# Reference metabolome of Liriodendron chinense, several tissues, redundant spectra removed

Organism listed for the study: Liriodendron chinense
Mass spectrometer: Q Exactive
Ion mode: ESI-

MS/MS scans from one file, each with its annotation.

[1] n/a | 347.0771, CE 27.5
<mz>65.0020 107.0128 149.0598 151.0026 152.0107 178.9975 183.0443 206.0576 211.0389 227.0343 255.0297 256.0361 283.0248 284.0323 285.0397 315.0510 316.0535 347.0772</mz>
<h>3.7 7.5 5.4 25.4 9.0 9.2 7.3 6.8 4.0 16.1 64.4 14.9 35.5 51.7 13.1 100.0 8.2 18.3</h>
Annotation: Ion C17H15O8-, likely [M-H]- of C17H16O8; structure open. (p = 0.97).
Chance of each structure for C17H16O8 [M-H]-: COC1(O)C(=O)c2c(O)cc(O)cc2OC1(OC)c1ccc(O)cc1 (in silico) 0.19; not listed 0.81

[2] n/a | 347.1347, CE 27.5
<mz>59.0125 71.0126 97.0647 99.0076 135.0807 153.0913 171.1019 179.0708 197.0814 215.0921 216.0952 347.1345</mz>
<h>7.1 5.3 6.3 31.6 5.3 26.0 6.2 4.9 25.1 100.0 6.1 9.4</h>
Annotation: Ion C15H23O9-, likely [M-H]- of C15H24O9; structure open. (p = 0.98)

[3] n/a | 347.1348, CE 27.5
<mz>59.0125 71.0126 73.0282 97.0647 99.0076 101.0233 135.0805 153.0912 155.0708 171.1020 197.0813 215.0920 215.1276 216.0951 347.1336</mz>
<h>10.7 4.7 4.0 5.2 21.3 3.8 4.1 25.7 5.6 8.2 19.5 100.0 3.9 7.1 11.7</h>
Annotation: Ion C15H23O9-, likely [M-H]- of C15H24O9; structure open. (p = 0.98)

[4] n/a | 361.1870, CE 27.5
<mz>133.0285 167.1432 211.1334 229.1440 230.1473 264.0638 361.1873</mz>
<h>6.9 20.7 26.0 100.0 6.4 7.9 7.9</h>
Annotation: Ion C17H29O8-, likely [M-H]- of C17H30O8; structure open. (p = 0.93)

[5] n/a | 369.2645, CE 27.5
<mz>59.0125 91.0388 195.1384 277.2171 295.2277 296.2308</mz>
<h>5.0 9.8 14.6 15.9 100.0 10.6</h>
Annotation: Ion formula C21H37O5-; adduct and structure open. (p = 1.00)

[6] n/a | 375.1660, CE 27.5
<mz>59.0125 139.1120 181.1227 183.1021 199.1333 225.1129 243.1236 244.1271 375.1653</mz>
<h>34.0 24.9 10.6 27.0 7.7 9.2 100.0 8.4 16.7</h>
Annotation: Ion C17H27O9-, likely [M-H]- of C17H28O9; structure open. (p = 0.99).
Chance of each structure for C17H28O9 [M-H]-: CC(CC=CCC(C)C(O)CC(=O)O)C(=O)OC1OCC(O)C(O)C1O (in silico) 0.15; not listed 0.85

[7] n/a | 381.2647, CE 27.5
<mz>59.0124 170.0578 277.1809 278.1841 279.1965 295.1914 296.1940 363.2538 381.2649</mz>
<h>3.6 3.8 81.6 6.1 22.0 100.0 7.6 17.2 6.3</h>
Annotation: Ion C22H37O5-, likely [M-H]- of C22H38O5; structure open. Likely class: Fatty Acyls. (p = 0.99)

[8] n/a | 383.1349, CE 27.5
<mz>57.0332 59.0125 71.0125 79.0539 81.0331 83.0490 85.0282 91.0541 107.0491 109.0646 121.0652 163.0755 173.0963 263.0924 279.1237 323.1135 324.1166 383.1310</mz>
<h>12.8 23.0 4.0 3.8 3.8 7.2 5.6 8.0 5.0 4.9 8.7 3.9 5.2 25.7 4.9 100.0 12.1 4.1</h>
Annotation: Ion formula C18H23O9-; adduct and structure open. (p = 0.94)

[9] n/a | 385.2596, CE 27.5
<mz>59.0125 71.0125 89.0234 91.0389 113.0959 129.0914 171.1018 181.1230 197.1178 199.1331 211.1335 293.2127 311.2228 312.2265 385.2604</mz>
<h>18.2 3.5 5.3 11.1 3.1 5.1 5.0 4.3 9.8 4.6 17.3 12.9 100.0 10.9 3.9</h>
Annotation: Ion formula C21H37O6-; adduct and structure open. (p = 1.00)

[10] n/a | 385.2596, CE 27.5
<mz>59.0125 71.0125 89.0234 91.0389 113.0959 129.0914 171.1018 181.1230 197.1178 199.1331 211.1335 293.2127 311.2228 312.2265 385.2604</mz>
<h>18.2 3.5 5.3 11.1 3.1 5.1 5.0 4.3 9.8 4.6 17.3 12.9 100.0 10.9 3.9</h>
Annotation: Ion formula C21H37O6-; adduct and structure open. (p = 1.00)

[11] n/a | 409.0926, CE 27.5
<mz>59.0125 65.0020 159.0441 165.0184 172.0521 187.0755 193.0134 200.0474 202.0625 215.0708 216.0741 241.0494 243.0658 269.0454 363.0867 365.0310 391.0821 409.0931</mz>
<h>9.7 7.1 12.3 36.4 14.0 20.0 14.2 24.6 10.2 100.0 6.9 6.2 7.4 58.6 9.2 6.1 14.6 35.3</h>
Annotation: Ion formula C22H17O8-; adduct and structure open. (p = 0.98)

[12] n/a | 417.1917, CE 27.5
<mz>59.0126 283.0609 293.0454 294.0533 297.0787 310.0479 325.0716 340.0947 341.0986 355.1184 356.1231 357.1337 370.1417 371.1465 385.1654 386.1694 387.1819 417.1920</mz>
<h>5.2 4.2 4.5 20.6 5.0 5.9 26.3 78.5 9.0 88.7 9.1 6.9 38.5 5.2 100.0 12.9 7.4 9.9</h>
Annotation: Ion C23H29O7-, likely [M-H]- of C23H30O7; structure open. (p = 0.99)
